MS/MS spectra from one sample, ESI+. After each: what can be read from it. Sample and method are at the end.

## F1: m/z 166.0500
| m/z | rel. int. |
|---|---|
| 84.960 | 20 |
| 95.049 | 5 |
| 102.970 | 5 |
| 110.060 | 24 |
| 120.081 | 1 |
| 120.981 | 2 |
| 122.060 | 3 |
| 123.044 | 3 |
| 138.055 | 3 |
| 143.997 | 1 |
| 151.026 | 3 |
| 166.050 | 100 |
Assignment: Ion formula C8H8NO3+; adduct and structure open. May be an in-source fragment. Estimated probability 0.95. RT 71 s.
Fragment ions: m/z 95.049 C6H7O+ loss of C2HNO2; m/z 110.060 C6H8NO+ loss of C2O2; m/z 122.060 C7H8NO+ loss of CO2; m/z 123.044 C7H7O2+ loss of HNCO; m/z 138.055 C7H8NO2+ loss of CO; m/z 151.026 C7H5NO3+•; m/z 166.050 precursor

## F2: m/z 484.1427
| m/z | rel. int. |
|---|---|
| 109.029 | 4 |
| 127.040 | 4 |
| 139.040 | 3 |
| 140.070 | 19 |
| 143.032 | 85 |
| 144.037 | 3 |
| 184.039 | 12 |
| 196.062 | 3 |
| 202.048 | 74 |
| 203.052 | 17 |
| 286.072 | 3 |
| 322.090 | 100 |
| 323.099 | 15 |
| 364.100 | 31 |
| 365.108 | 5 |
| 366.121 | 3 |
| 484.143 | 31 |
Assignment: Ion C19H27NNaO12+, likely [M+Na]+ of C19H27NO12; structure open. Estimated probability 0.95. RT 57 s.
Fragment ions: m/z 109.029 C6H5O2+; m/z 140.070 C7H10NO2+; m/z 143.032 C4H8NaO4+; m/z 184.039 C11H6NO2+; m/z 202.048 C9H9NNaO3+; m/z 322.090 C13H17NNaO7+ loss of C6H10O5; m/z 323.099 C12H19O10+ loss of C7H8NNaO2; m/z 364.100 C15H19NNaO8+ loss of C4H8O4; m/z 365.108 C14H21O11+ loss of C5H6NNaO; m/z 484.143 precursor

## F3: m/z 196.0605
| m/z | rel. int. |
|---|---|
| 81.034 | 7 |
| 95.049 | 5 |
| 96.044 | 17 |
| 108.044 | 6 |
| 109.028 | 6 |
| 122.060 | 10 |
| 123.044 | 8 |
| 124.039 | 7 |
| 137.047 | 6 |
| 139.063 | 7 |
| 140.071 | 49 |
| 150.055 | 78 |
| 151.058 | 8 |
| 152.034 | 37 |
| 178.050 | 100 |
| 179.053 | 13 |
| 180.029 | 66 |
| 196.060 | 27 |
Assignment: Ion formula C9H10NO4+; adduct and structure open. Estimated probability 1.00. RT 47 s.
Fragment ions: m/z 81.034 C5H5O+ loss of C4H5NO3; m/z 95.049 C6H7O+ loss of C3H3NO3; m/z 96.044 C5H6NO+ loss of C4H4O3; m/z 108.044 C6H6NO+ loss of C3H4O3; m/z 109.028 C6H5O2+ loss of C3H5NO2; m/z 122.060 C7H8NO+ loss of C2H2O3; m/z 123.044 C7H7O2+ loss of C2H3NO2; m/z 124.039 C6H6NO2+ loss of C3H4O2; m/z 140.071 C7H10NO2+ loss of C2O2; m/z 150.055 C8H8NO2+ loss of CH2O2; m/z 152.034 C7H6NO3+ loss of C2H4O; m/z 178.050 C9H8NO3+ loss of H2O; m/z 180.029 C8H6NO4+ loss of CH4; m/z 196.060 precursor

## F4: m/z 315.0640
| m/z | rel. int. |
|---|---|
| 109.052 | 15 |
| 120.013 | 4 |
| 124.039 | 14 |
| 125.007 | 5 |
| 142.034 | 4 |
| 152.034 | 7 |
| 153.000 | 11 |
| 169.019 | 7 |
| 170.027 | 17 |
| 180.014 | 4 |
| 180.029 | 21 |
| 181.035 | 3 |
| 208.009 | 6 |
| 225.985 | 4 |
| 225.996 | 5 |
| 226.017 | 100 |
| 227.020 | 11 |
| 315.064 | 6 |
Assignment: Not annotated. RT 67 s.

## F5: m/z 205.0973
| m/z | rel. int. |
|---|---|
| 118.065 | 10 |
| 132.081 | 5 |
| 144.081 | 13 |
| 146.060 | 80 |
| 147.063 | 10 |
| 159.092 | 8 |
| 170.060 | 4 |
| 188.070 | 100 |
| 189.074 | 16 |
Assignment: Putatively Tryptophan (C11H12N2O2, [M+H]+): NC(Cc1c[nH]c2ccccc12)C(=O)O Could also be O=C(O)CNCc1c[nH]c2ccccc12. Belongs to Organoheterocyclic compounds > Indoles and derivatives. RT 63 s.
Fragment ions: m/z 118.065 C8H8N+ loss of C3H5NO2; m/z 132.081 C9H10N+ loss of C2H3NO2; m/z 144.081 C10H10N+ loss of CH3NO2; m/z 146.060 C9H8NO+ loss of C2H5NO; m/z 159.092 C10H11N2+ loss of CH2O2; m/z 170.060 C11H8NO+ loss of H2O + NH3; m/z 188.070 C11H10NO2+ loss of NH3

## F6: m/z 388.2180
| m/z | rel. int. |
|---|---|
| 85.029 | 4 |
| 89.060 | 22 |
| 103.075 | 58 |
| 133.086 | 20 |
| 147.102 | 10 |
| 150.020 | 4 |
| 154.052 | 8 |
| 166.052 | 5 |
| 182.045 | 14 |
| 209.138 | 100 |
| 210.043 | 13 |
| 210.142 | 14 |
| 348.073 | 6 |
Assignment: Ion C15H34NO10+, likely [M+NH4]+ of C15H30O10; structure open. Likely class: Organooxygen compounds. Estimated probability 0.98. RT 70 s.
Fragment ions: m/z 85.029 C4H5O2+; m/z 89.060 C4H9O2+; m/z 103.075 C5H11O2+; m/z 133.086 C6H13O3+; m/z 147.102 C7H15O3+; m/z 182.045 C8H8NO4+; m/z 209.138 C9H21O5+ loss of C6H13NO5
Ranked candidates for C15H30O10 [M+NH4]+: COCCOCCOCCOCCOC1OC(CO)C(O)C(O)C1O (in silico) 0.22; none of these 0.78

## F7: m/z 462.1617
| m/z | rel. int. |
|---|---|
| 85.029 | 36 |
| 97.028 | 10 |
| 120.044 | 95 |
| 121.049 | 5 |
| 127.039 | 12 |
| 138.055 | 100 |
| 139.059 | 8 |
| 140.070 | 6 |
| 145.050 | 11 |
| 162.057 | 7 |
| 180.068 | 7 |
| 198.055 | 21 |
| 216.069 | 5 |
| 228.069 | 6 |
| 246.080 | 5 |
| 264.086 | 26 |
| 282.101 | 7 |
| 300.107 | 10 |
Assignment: Ion C19H28NO12+, likely [M+H]+ of C19H27NO12; structure open. Likely class: Benzene and substituted derivatives. Estimated probability 0.99. RT 67 s.
Fragment ions: m/z 85.029 C4H5O2+; m/z 97.028 C5H5O2+; m/z 120.044 C7H6NO+; m/z 127.039 C6H7O3+; m/z 138.055 C7H8NO2+; m/z 140.070 C7H10NO2+; m/z 145.050 C6H9O4+; m/z 198.055 C12H8NO2+; m/z 264.086 C13H14NO5+ loss of C6H14O7; m/z 300.107 C13H18NO7+ loss of C6H10O5

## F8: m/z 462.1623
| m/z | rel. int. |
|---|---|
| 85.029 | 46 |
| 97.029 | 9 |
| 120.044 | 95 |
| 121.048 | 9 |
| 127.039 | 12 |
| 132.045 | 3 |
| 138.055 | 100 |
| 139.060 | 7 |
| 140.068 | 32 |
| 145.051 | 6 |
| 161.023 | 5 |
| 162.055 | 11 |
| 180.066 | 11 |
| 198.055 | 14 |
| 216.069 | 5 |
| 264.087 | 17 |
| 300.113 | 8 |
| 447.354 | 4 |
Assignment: Ion C19H28NO12+, likely [M+H]+ of C19H27NO12; structure open. Likely class: Benzene and substituted derivatives. Estimated probability 0.98. RT 55 s.
Fragment ions: m/z 85.029 C4H5O2+; m/z 97.029 C5H5O2+; m/z 120.044 C7H6NO+; m/z 127.039 C6H7O3+; m/z 138.055 C7H8NO2+; m/z 161.023 C9H5O3+; m/z 162.055 C9H8NO2+; m/z 180.066 C9H10NO3+; m/z 198.055 C12H8NO2+; m/z 264.087 C13H14NO5+ loss of C6H14O7

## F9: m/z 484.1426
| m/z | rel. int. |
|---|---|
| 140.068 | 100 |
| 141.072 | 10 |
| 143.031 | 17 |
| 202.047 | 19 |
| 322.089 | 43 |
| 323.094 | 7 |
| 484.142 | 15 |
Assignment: Ion C19H27NNaO12+, likely [M+Na]+ of C19H27NO12; structure open. Likely class: Benzene and substituted derivatives. This ion alone may not settle the call. Estimated probability 0.91. RT 44 s.
Fragment ions: m/z 140.068 C5H11NNaO2+; m/z 143.031 C4H8NaO4+; m/z 202.047 C9H9NNaO3+; m/z 322.089 C13H17NNaO7+ loss of C6H10O5; m/z 484.142 precursor

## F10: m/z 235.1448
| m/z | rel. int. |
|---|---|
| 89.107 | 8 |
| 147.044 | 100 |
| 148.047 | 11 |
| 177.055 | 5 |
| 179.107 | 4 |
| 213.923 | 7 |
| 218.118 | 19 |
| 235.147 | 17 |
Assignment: Formula C13H18N2O2, ion [M+H]+. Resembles Coumaroyl putrescin (NCCCCNC(=O)C=Cc1ccc(O)cc1) but not peak for peak; possibly an isomer. (Cinnamic acids and derivatives). RT 76 s.
Fragment ions: m/z 89.107 C4H13N2+ loss of C9H6O2; m/z 147.044 C9H7O2+ loss of C4H12N2; m/z 218.118 C13H16NO2+ loss of NH3

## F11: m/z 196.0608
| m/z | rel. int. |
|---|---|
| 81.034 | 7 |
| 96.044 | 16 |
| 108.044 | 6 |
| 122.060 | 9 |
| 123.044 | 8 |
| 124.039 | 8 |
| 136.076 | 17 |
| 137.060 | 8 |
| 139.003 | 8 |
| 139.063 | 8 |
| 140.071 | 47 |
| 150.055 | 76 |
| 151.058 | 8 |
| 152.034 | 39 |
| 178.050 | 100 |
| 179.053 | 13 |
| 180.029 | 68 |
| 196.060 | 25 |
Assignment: Ion formula C9H10NO4+; adduct and structure open. Estimated probability 1.00. RT 41 s.
Fragment ions: m/z 81.034 C5H5O+ loss of C4H5NO3; m/z 96.044 C5H6NO+ loss of C4H4O3; m/z 108.044 C6H6NO+ loss of C3H4O3; m/z 122.060 C7H8NO+ loss of C2H2O3; m/z 123.044 C7H7O2+ loss of C2H3NO2; m/z 124.039 C6H6NO2+ loss of C3H4O2; m/z 137.060 C8H9O2+ loss of CHNO2; m/z 140.071 C7H10NO2+ loss of C2O2; m/z 150.055 C8H8NO2+ loss of CH2O2; m/z 152.034 C7H6NO3+ loss of C2H4O; m/z 178.050 C9H8NO3+ loss of H2O; m/z 180.029 C8H6NO4+ loss of CH4; m/z 196.060 precursor

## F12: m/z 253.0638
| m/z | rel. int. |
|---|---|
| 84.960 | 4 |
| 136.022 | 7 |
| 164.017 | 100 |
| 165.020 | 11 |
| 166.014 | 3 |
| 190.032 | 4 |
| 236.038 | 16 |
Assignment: Tentative composition C11H13N2O3S+. Likely class: Carboxylic acids and derivatives. Estimated probability 0.83. RT 46 s.
Fragment ions: m/z 136.022 C7H6NS+ loss of C4H7NO3; m/z 164.017 C8H6NOS+ loss of C3H7NO2; m/z 190.032 C10H8NOS+ loss of CH5NO2; m/z 236.038 C11H10NO3S+ loss of NH3

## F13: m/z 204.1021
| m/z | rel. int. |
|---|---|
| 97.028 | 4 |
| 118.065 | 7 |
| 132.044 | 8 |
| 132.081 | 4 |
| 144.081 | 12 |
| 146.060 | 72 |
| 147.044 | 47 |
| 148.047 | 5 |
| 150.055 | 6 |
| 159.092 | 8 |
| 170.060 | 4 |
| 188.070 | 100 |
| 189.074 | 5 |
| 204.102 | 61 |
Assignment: Ion formula C12H14NO2+; adduct and structure open. Estimated probability 1.00. RT 70 s.
Fragment ions: m/z 118.065 C8H8N+ loss of C4H6O2; m/z 132.044 C8H6NO+ loss of C4H8O; m/z 132.081 C9H10N+ loss of C3H4O2; m/z 144.081 C10H10N+ loss of C2H4O2; m/z 146.060 C9H8NO+ loss of C3H6O; m/z 147.044 C9H7O2+ loss of C3H7N; m/z 150.055 C8H8NO2+ loss of C4H6; m/z 188.070 C11H10NO2+ loss of CH4; m/z 204.102 precursor
Ranked candidates for C12H13NO2 [M+H]+: N-cyclopropyl-3-(4-hydroxyphenyl)prop-2-enamide, O=C(C=Cc1ccc(O)cc1)NC1CC1 0.45; 4-(5-hydroxy-1H-indol-3-yl)butan-2-one, CC(=O)CCc1c[nH]c2ccc(O)cc12 0.05; 3-(4-hydroxyphenyl)-N-prop-2-enylprop-2-enamide, C=CCNC(=O)C=Cc1ccc(O)cc1 0.05; none of these 0.45

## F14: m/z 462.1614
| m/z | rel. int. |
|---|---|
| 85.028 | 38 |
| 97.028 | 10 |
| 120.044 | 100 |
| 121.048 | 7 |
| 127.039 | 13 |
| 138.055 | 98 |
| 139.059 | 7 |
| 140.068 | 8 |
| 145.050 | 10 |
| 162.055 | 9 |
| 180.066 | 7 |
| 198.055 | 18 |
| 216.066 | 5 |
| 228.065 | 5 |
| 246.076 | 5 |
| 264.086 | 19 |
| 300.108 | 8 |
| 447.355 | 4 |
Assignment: Ion C19H28NO12+, likely [M+H]+ of C19H27NO12; structure open. Likely class: Benzene and substituted derivatives. Estimated probability 1.00. RT 61 s.
Fragment ions: m/z 85.028 C4H5O2+; m/z 97.028 C5H5O2+; m/z 120.044 C7H6NO+; m/z 127.039 C6H7O3+; m/z 138.055 C7H8NO2+; m/z 145.050 C6H9O4+; m/z 162.055 C9H8NO2+; m/z 180.066 C9H10NO3+; m/z 198.055 C12H8NO2+; m/z 216.066 C12H10NO3+; m/z 228.065 C13H10NO3+; m/z 246.076 C13H12NO4+; m/z 264.086 C13H14NO5+ loss of C6H14O7; m/z 300.108 C13H18NO7+ loss of C6H10O5

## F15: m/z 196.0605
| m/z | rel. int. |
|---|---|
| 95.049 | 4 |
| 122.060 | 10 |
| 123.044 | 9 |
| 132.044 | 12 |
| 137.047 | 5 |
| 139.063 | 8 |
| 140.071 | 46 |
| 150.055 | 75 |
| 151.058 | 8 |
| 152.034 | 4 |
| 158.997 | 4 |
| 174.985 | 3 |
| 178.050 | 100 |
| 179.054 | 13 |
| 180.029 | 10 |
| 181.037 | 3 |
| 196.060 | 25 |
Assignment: Ion formula C9H10NO4+; adduct and structure open. Estimated probability 1.00. RT 58 s.
Fragment ions: m/z 95.049 C6H7O+ loss of C3H3NO3; m/z 122.060 C7H8NO+ loss of C2H2O3; m/z 123.044 C7H7O2+ loss of C2H3NO2; m/z 132.044 C8H6NO+ loss of CH2O2 + H2O; m/z 140.071 C7H10NO2+ loss of C2O2; m/z 150.055 C8H8NO2+ loss of CH2O2; m/z 178.050 C9H8NO3+ loss of H2O; m/z 180.029 C8H6NO4+ loss of CH4; m/z 196.060 precursor

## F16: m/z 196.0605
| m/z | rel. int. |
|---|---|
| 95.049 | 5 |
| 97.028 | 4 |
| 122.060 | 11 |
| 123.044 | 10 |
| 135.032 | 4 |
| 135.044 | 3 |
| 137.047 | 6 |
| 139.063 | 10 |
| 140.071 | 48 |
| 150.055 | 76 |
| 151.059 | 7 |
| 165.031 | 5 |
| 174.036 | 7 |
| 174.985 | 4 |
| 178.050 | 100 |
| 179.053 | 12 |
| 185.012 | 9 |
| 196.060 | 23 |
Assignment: Ion formula C9H10NO4+; adduct and structure open. Estimated probability 1.00. RT 73 s.
Fragment ions: m/z 95.049 C6H7O+ loss of C3H3NO3; m/z 97.028 C5H5O2+ loss of C4H5NO2; m/z 122.060 C7H8NO+ loss of C2H2O3; m/z 123.044 C7H7O2+ loss of C2H3NO2; m/z 139.063 C7H9NO2+•; m/z 140.071 C7H10NO2+ loss of C2O2; m/z 150.055 C8H8NO2+ loss of CH2O2; m/z 178.050 C9H8NO3+ loss of H2O; m/z 196.060 precursor

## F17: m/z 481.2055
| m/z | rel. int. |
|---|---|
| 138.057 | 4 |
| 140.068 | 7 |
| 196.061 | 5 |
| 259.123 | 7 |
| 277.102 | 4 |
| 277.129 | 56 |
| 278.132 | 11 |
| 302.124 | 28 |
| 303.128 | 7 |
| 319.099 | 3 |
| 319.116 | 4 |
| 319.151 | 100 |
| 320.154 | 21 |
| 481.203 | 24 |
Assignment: No annotation. RT 65 s.

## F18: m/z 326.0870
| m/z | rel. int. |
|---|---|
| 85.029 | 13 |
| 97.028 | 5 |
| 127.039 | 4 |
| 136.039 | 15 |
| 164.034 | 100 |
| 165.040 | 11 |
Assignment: Ion C14H16NO8+, likely [M+H]+ of C14H15NO8; structure open. Estimated probability 0.94. RT 77 s.
Fragment ions: m/z 85.029 C4H5O2+; m/z 97.028 C5H5O2+; m/z 127.039 C6H7O3+ loss of C8H9NO5; m/z 136.039 C7H6NO2+ loss of C7H10O6; m/z 164.034 C8H6NO3+ loss of C6H10O5
Ranked candidates: DIBOA + O-Hex, O=C1C(OC2OC(CO)C(O)C(O)C2O)Oc2ccccc2N1O as [M+H-H2O]+ 0.06; O=C1Nc2c(OC3OC(CO)C(O)C(O)C3O)cccc2C1=O as [M+H]+ (in silico) 0.04; O=C1Nc2ccc(OC3OC(CO)C(O)C(O)C3O)cc2C1=O as [M+H]+ (in silico) 0.03; none of these 0.87

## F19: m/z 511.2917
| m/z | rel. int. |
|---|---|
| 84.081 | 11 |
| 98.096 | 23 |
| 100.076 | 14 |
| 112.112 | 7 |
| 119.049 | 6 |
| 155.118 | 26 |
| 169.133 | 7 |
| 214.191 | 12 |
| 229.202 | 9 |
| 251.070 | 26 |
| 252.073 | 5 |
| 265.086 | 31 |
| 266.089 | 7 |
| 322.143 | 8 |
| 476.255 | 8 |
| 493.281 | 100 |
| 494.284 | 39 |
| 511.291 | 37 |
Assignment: Ion C28H39N4O5+, likely [M+H]+ of C28H38N4O5; structure open. Estimated probability 0.94. RT 32 s.
Fragment ions: m/z 84.081 C5H10N+; m/z 98.096 C6H12N+; m/z 100.076 C5H10NO+; m/z 112.112 C7H14N+; m/z 119.049 C8H7O+; m/z 155.118 C8H15N2O+; m/z 169.133 C9H17N2O+; m/z 214.191 C11H24N3O+; m/z 229.202 C11H25N4O+; m/z 251.070 C16H11O3+; m/z 265.086 C17H13O3+; m/z 322.143 C20H20NO3+ loss of C8H19N3O2; m/z 476.255 C28H34N3O4+ loss of H2O + NH3; m/z 493.281 C28H37N4O4+ loss of H2O; m/z 511.291 precursor

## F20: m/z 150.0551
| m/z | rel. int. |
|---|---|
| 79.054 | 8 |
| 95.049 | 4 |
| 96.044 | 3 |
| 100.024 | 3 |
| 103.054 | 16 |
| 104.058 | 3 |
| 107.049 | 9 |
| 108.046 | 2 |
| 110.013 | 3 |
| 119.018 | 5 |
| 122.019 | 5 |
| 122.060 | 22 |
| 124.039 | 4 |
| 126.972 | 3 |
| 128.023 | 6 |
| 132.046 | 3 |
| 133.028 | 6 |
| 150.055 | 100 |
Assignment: Ion formula C8H8NO2+; adduct and structure open. Estimated probability 0.97. RT 30 s.
Fragment ions: m/z 79.054 C6H7+ loss of C2HNO2; m/z 95.049 C6H7O+ loss of C2HNO; m/z 96.044 C5H6NO+ loss of C3H2O; m/z 107.049 C7H7O+ loss of HNCO; m/z 122.060 C7H8NO+ loss of CO; m/z 124.039 C6H6NO2+ loss of C2H2; m/z 133.028 C8H5O2+ loss of NH3; m/z 150.055 precursor

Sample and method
Source: Zea mays
Mass spectrometer: Q-Exactive
Preparation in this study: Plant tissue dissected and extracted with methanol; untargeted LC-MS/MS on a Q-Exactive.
Extract: methanol
Treatment: untreated control
Material: corn plant tissue
Project: Corn-Bacillus Interaction V
